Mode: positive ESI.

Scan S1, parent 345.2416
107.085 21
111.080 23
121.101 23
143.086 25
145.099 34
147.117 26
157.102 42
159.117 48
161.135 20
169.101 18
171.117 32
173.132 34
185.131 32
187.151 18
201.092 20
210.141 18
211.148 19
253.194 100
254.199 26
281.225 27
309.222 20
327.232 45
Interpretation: Ion formula C22H33O3+; adduct and structure open. RT = 4.5 min.
Fragment ions: 107.085: C8H11+; 111.080: C7H11O+; 121.101: C9H13+; 143.086: C11H11+; 147.117: C11H15+; 157.102: C12H13+; 159.117: C12H15+; 169.101: C13H13+; 171.117: C13H15+; 173.132: C13H17+; 185.131: C14H17+; 201.092: C13H13O2+; 211.148: C16H19+; 253.194: C19H25+ loss of C3H8O3; 281.225: C21H29+ loss of CH2O2 + H2O; 309.222: C22H29O+ loss of 2 H2O; 327.232: C22H31O2+ loss of H2O

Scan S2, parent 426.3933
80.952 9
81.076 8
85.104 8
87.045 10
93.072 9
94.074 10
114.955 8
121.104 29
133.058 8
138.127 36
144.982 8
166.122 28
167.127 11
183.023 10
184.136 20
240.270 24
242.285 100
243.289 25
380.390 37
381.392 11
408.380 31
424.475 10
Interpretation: Ion C26H52NO3+, likely [M+H]+ of C26H51NO3; structure open. RT = 9.0 min.
Fragment ions: 87.045: C4H7O2+; 138.127: C9H16N+; 166.122: C10H16NO+; 240.270: C16H34N+; 242.285: C16H36N+; 380.390: C25H50NO+ loss of CH2O2; 408.380: C26H50NO2+ loss of H2O
Structure candidates for C26H51NO3 [M+H]+, most likely first: CCCCCCCCCCCCCCCCNC(=O)CCCCCCCCC(=O)O (in silico), p=0.18; something else, p=0.82

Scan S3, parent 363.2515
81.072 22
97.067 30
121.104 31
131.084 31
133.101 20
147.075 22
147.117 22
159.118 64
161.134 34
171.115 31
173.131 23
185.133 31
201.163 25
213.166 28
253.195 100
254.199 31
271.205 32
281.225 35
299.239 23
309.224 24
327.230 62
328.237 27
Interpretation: Ion formula C22H35O4+; adduct and structure open. Class: Steroids and steroid derivatives. RT = 4.5 min.
Fragment ions: 131.084: C10H11+; 133.101: C10H13+; 147.117: C11H15+; 171.115: C13H15+; 173.131: C13H17+; 185.133: C14H17+; 201.163: C15H21+; 253.195: C19H25+; 271.205: C19H27O+ loss of C3H8O3; 281.225: C21H29+ loss of CH6O4; 299.239: C21H31O+ loss of CH2O2 + H2O; 309.224: C22H29O+ loss of 3 H2O; 327.230: C22H31O2+ loss of 2 H2O
Structure candidates for C22H34O4 [M+H]+, most likely first: CC1C(=O)OC2CC3C4CCC5CC(O)C(O)CC5(C)C4CCC3(C)C21, p=0.12; CC(C(=O)O)C1CCC2C3CCC4CC(O)CCC4(C)C3C(=O)CC12C, p=0.04; something else, p=0.84

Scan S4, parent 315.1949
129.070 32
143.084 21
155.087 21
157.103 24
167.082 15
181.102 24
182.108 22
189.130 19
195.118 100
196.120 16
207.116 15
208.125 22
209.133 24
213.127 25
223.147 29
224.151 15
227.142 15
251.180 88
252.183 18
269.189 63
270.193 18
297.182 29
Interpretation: Ion formula C20H27O3+; adduct and structure open. RT = 5.1 min.
Fragment ions: 129.070: C10H9+; 143.084: C11H11+; 181.102: C14H13+; 195.118: C15H15+; 209.133: C16H17+; 213.127: C15H17O+; 223.147: C17H19+ loss of C3H8O3; 227.142: C16H19O+ loss of C4H8O2; 251.180: C19H23+ loss of CH2O2 + H2O; 269.189: C19H25O+ loss of CH2O2

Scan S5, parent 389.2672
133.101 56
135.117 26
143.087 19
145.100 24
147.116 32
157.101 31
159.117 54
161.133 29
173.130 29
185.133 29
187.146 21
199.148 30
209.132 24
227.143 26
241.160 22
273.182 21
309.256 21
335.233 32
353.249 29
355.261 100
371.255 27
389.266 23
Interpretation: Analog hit: 3a,4b,7a-trihydroxy-5b-cholanoic acid | CC(CCC(=O)O)C1CCC2C3C(O)CC4C(O)C(O)CCC4(C)C3CCC12C | [M+H-2H2O]+ | delta +15.9949 | +O. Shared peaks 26, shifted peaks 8. That gives C24H37O4+. The formula is firmer than the structure. RT = 4.9 min.
Fragment ions: 133.101: C10H13+; 135.117: C10H15+; 143.087: C11H11+; 145.100: C11H13+; 147.116: C11H15+; 157.101: C12H13+; 159.117: C12H15+; 161.133: C12H17+; 185.133: C14H17+; 199.148: C15H19+; 227.143: C16H19O+; 241.160: C17H21O+; 353.249: C24H33O2+ loss of 2 H2O; 371.255: C24H35O3+ loss of H2O; 389.266: C24H37O4+ precursor

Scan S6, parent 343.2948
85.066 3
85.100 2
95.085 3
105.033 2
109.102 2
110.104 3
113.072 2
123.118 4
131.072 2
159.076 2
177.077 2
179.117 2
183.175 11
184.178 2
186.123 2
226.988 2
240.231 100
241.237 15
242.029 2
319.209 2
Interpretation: Ion formula C19H39N2O3+; adduct and structure open. RT = 5.4 min.
Fragment ions: 183.175: C12H23O+; 240.231: C15H30NO+

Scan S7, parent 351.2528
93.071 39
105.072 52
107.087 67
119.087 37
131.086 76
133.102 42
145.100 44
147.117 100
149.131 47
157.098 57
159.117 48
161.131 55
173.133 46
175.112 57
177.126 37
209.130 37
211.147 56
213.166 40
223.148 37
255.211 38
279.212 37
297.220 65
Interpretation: Ion C21H35O4+, likely [M+H]+ of C21H34O4; structure open. RT = 4.5 min.
Fragment ions: 93.071: C7H9+; 107.087: C8H11+; 131.086: C10H11+; 133.102: C10H13+; 145.100: C11H13+; 147.117: C11H15+; 159.117: C12H15+; 161.131: C12H17+; 173.133: C13H17+; 175.112: C12H15O+; 177.126: C12H17O+; 255.211: C19H27+ loss of C2H8O4; 279.212: C21H27+ loss of H8O4; 297.220: C21H29O+ loss of 3 H2O
Structure candidates for C21H34O4 [M+H]+, most likely first: Pregnanetriolone, CC(O)C1(O)CCC2C3CCC4CC(O)CCC4(C)C3C(=O)CC21C, p=0.11; Tetrahydrocorticosterone, CC12CC(O)C3C(CCC4CC(O)CCC43C)C1CCC2C(=O)CO, p=0.09; something else, p=0.80

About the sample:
The study covers: Homo sapiens, Rattus norvegicus
MS platform: maXis
Preparation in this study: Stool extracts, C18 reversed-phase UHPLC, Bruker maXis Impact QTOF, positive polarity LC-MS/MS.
Material: stool
Method: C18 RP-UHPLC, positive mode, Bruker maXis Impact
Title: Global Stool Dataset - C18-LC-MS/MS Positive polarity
